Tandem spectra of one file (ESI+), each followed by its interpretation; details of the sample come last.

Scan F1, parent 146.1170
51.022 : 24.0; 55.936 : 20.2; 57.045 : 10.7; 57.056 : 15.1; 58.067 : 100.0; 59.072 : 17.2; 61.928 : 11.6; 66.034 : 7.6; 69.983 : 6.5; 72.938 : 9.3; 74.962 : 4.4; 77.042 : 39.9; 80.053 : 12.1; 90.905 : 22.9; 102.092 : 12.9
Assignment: Composition C7H16NO2+; not identified further. RT = 0.2 min.
Annotated peaks: 51.022 C4H3+ (C3H13NO2 lost); 58.067 C3H8N+ (C4H8O2 lost); 66.034 C4H4N+ (C3H12O2 lost); 102.092 C5H12NO+ (C2H4O lost)

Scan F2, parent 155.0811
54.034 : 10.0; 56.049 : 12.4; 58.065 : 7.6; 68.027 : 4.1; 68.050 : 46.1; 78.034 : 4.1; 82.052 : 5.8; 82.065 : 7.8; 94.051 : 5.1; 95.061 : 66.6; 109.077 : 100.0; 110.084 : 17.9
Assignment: C7H11N2O2+; most likely C7H10N2O2 as [M+H]+. No structure assigned. RT = 0.3 min.
Annotated peaks: 54.034 C3H4N+ (C4H7NO2 lost); 56.049 C3H6N+ (C4H5NO2 lost); 58.065 C3H8N+ (C4H3NO2 lost); 68.050 C4H6N+ (C3H5NO2 lost); 78.034 C5H4N+ (C2H7NO2 lost); 82.065 C5H8N+ (C2H3NO2 lost); 95.061 C5H7N2+ (C2H4O2 lost); 109.077 C6H9N2+ (CH2O2 lost)

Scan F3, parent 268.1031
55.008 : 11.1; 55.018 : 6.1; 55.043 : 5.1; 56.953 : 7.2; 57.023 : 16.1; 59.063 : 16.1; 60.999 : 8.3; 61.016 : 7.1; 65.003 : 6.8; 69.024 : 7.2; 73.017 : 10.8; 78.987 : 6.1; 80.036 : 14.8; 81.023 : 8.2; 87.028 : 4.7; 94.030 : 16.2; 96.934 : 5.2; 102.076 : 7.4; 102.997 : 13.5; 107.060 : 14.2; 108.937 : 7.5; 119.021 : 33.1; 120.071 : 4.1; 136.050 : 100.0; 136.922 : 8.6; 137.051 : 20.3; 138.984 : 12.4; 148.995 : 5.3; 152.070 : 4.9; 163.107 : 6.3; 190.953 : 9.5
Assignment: C10H14N5O4+; most likely C10H13N5O4 as [M+H]+. No structure assigned. RT = 0.4 min.
Annotated peaks: 55.018 C3H3O+; 65.003 C4HO+; 94.030 C5H4NO+ (C5H10N4O3 lost); 107.060 C6H7N2+ (C4H7N3O4 lost); 136.050 C6H6N3O+ (C4H8N2O3 lost); 152.070 C8H10NO2+ (C2H4N4O2 lost)

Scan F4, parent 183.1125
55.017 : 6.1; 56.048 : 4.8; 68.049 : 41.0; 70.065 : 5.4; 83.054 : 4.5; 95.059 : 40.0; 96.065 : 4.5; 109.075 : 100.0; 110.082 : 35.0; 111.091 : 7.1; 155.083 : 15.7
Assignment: Composition C9H15N2O2+; not identified further. RT = 0.4 min.
Annotated peaks: 55.017 C3H3O+ (C6H12N2O lost); 56.048 C3H6N+ (C6H9NO2 lost); 68.049 C4H6N+ (C5H9NO2 lost); 70.065 C4H8N+ (C5H7NO2 lost); 95.059 C5H7N2+ (C4H8O2 lost); 109.075 C6H9N2+ (C3H6O2 lost); 111.091 C6H11N2+ (C3H4O2 lost); 155.083 C7H11N2O2+ (C2H4 lost)

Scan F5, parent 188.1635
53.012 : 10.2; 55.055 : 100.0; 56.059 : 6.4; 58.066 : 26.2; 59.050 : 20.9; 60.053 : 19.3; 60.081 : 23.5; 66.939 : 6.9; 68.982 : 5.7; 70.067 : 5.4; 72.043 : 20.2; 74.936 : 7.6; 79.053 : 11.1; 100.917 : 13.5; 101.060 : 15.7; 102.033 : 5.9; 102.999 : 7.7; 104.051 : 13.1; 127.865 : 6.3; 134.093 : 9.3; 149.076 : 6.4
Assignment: C10H22NO2+; most likely C10H21NO2 as [M+H]+. No structure assigned. RT = 0.6 min.
Annotated peaks: 55.055 C4H7+ (C6H15NO2 lost); 58.066 C3H8N+ (C7H14O2 lost); 59.050 C3H7O+ (C7H15NO lost); 60.081 C3H10N+ (C7H12O2 lost); 70.067 C4H8N+ (C6H14O2 lost); 72.043 C3H6NO+ (C7H16O lost); 79.053 C6H7+ (C4H15NO2 lost); 101.060 C5H9O2+ (C5H13N lost)

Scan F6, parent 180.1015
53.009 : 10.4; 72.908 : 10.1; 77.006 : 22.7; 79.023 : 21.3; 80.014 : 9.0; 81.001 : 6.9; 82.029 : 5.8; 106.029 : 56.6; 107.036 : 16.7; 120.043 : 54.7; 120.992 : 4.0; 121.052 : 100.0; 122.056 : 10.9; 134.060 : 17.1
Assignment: C10H14NO2+; most likely C10H13NO2 as [M+H]+. No structure assigned. RT = 0.8 min.
Annotated peaks: 80.014 C4H2NO+ (C6H12O lost); 82.029 C4H4NO+ (C6H10O lost); 106.029 C6H4NO+ (C4H10O lost); 120.043 C7H6NO+ (C3H8O lost); 134.060 C8H8NO+ (C2H6O lost)

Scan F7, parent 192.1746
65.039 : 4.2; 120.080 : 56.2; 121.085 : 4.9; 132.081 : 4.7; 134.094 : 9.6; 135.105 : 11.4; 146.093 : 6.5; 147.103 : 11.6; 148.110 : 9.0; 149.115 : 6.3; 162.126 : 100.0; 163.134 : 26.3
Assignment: Composition C13H22N+; not identified further. RT = 1.4 min.
Annotated peaks: 65.039 C5H5+ (C8H17N lost); 120.080 C8H10N+ (C5H12 lost); 162.126 C11H16N+ (C2H6 lost)

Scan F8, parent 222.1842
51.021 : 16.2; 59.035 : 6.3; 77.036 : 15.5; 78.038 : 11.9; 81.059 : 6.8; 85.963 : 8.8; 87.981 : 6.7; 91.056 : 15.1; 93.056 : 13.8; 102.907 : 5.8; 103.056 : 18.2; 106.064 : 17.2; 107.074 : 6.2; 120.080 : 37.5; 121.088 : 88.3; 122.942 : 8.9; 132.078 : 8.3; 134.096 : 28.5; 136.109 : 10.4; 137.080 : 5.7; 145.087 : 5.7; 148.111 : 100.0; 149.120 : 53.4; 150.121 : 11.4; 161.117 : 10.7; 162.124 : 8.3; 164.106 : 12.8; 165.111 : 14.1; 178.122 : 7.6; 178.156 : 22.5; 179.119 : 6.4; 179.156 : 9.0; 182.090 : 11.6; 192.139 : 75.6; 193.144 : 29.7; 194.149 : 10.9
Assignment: Composition C14H24NO+; not identified further. RT = 1.4 min.
Annotated peaks: 106.064 C7H8N+ (C7H16O lost); 120.080 C8H10N+ (C6H14O lost); 134.096 C9H12N+ (C5H12O lost); 148.111 C10H14N+ (C4H10O lost); 164.106 C10H14NO+ (C4H10 lost); 178.122 C11H16NO+ (C3H8 lost); 192.139 C12H18NO+ (C2H6 lost)

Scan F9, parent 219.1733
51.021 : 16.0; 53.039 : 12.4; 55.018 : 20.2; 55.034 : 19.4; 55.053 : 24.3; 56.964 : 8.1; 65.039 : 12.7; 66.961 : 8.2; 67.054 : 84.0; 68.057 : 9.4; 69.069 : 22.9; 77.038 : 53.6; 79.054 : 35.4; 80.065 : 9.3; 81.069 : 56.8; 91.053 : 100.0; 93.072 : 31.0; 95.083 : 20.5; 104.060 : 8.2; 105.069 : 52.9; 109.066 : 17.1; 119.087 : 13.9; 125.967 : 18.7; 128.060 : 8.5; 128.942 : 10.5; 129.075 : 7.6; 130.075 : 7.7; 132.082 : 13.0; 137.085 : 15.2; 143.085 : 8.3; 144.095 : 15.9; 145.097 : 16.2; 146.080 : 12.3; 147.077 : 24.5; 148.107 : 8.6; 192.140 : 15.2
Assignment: Composition C15H23O+; not identified further. RT = 1.4 min.
Annotated peaks: 53.039 C4H5+ (C11H18O lost); 55.018 C3H3O+ (C12H20 lost); 55.053 C4H7+ (C11H16O lost); 65.039 C5H5+ (C10H18O lost); 67.054 C5H7+ (C10H16O lost); 69.069 C5H9+ (C10H14O lost); 77.038 C6H5+ (C9H18O lost); 79.054 C6H7+ (C9H16O lost); 81.069 C6H9+ (C9H14O lost); 91.053 C7H7+ (C8H16O lost); 105.069 C8H9+ (C7H14O lost); 109.066 C7H9O+ (C8H14 lost)

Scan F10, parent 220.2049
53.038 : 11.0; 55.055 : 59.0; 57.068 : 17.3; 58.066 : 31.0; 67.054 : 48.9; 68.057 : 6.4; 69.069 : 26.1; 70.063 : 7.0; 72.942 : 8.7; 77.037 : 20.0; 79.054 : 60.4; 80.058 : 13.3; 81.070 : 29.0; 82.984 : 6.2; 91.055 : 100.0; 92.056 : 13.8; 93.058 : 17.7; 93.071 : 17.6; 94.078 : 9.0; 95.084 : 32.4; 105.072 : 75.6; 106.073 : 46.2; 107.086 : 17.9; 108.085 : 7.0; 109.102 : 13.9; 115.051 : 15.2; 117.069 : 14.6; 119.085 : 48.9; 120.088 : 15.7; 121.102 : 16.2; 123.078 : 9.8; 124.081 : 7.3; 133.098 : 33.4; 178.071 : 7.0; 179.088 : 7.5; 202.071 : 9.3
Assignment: Composition C15H26N+; not identified further. RT = 1.6 min.
Annotated peaks: 53.038 C4H5+ (C11H21N lost); 55.055 C4H7+ (C11H19N lost); 58.066 C3H8N+ (C12H18 lost); 67.054 C5H7+ (C10H19N lost); 69.069 C5H9+ (C10H17N lost); 79.054 C6H7+ (C9H19N lost); 81.070 C6H9+ (C9H17N lost); 91.055 C7H7+ (C8H19N lost); 93.071 C7H9+ (C8H17N lost); 107.086 C8H11+ (C7H15N lost); 109.102 C8H13+ (C7H13N lost); 117.069 C9H9+ (C6H17N lost); 119.085 C9H11+ (C6H15N lost); 121.102 C9H13+ (C6H13N lost)

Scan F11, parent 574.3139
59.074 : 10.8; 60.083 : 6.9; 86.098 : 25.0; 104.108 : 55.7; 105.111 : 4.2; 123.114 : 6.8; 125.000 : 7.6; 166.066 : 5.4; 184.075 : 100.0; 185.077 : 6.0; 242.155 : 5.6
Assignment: Composition C28H49NO9P+; not identified further. RT = 2.5 min.
Annotated peaks: 86.098 C5H12N+; 104.108 C5H14NO+; 125.000 C2H6O4P+; 166.066 C12H8N+; 242.155 C16H20NO+

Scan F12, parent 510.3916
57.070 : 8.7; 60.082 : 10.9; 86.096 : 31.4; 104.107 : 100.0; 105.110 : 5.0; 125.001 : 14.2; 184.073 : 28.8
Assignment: Lipid LPC O-18:0 (C26H56NO6P, [M+H]+), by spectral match. RT = 3.0 min.
Annotated peaks: 57.070 C4H9+; 86.096 C5H12N+; 104.107 C5H14NO+; 125.001 C2H6O4P+; 184.073 C5H15NO4P+

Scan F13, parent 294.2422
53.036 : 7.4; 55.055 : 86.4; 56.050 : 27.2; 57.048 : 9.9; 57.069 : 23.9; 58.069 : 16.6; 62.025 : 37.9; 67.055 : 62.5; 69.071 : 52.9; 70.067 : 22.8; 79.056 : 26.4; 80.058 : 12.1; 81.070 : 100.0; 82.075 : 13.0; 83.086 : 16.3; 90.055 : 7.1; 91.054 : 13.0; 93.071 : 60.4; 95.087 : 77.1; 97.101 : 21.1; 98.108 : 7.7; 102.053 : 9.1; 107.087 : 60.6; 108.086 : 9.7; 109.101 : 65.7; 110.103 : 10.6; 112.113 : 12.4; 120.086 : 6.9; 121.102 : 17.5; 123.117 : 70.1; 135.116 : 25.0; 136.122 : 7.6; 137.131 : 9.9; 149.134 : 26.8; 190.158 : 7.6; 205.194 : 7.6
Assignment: Composition C18H32NO2+; not identified further. RT = 3.8 min.
Structure candidates for C18H31NO2 [M+H]+, most likely first: C=C1CCC2C(C)(C)CCCC2(C)C1CC(=O)N(C)OC 0.09; CCNC(=O)OCC=C(C)CCC=C(C)CCC=C(C)C 0.05; something else 0.86
Annotated peaks: 55.055 C4H7+; 56.050 C3H6N+; 57.069 C4H9+; 62.025 CH4NO2+; 67.055 C5H7+; 69.071 C5H9+; 81.070 C6H9+; 83.086 C6H11+; 90.055 C3H8NO2+; 91.054 C7H7+; 93.071 C7H9+; 95.087 C7H11+ (C11H21NO2 lost); 97.101 C7H13+ (C11H19NO2 lost); 109.101 C8H13+ (C10H19NO2 lost); 112.113 C7H14N+ (C11H18O2 lost); 121.102 C9H13+ (C9H19NO2 lost); 123.117 C9H15+ (C9H17NO2 lost); 135.116 C10H15+ (C8H17NO2 lost); 137.131 C10H17+ (C8H15NO2 lost); 190.158 C13H20N+ (C5H12O2 lost); 205.194 C15H25+ (C3H7NO2 lost)

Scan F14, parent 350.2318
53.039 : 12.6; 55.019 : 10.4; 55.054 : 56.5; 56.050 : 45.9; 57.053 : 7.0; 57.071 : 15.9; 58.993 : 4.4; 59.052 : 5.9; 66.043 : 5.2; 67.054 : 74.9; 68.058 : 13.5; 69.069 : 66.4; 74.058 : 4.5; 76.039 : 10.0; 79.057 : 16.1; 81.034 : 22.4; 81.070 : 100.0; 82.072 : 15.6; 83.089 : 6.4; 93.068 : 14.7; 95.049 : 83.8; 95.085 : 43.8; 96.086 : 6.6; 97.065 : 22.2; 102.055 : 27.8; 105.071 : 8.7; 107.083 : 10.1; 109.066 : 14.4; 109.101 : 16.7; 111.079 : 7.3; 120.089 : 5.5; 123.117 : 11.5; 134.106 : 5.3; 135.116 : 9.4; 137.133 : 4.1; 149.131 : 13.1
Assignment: Composition C20H32NO4+; not identified further. RT = 4.2 min.
Annotated peaks: 53.039 C4H5+; 55.019 C3H3O+; 55.054 C4H7+; 56.050 C3H6N+; 57.071 C4H9+; 67.054 C5H7+; 69.069 C5H9+; 76.039 C2H6NO2+; 81.034 C5H5O+; 81.070 C6H9+; 95.049 C6H7O+; 95.085 C7H11+; 97.065 C6H9O+; 102.055 C4H8NO2+; 105.071 C8H9+; 109.066 C7H9O+; 109.101 C8H13+; 111.079 C7H11O+; 123.117 C9H15+; 135.116 C10H15+; 137.133 C10H17+; 149.131 C11H17+

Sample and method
Source given for the study: Marine sponges, algae and tunicates
Study design: The study prioritised one sponge extract containing a new alkaloid family.
Preparation in this study: Ethanol extracts partitioned with n-BuOH, analysed by UPLC-QTOF-MS/MS (Agilent 6545); pure compounds run as authentic standards.
This injection: extract: n-BuOH partition of EtOH extract; method: UPLC-QTOF MS/MS, Agilent 6545; material: marine sponge n-BuOH extract
Project: Marine Specimens Lab
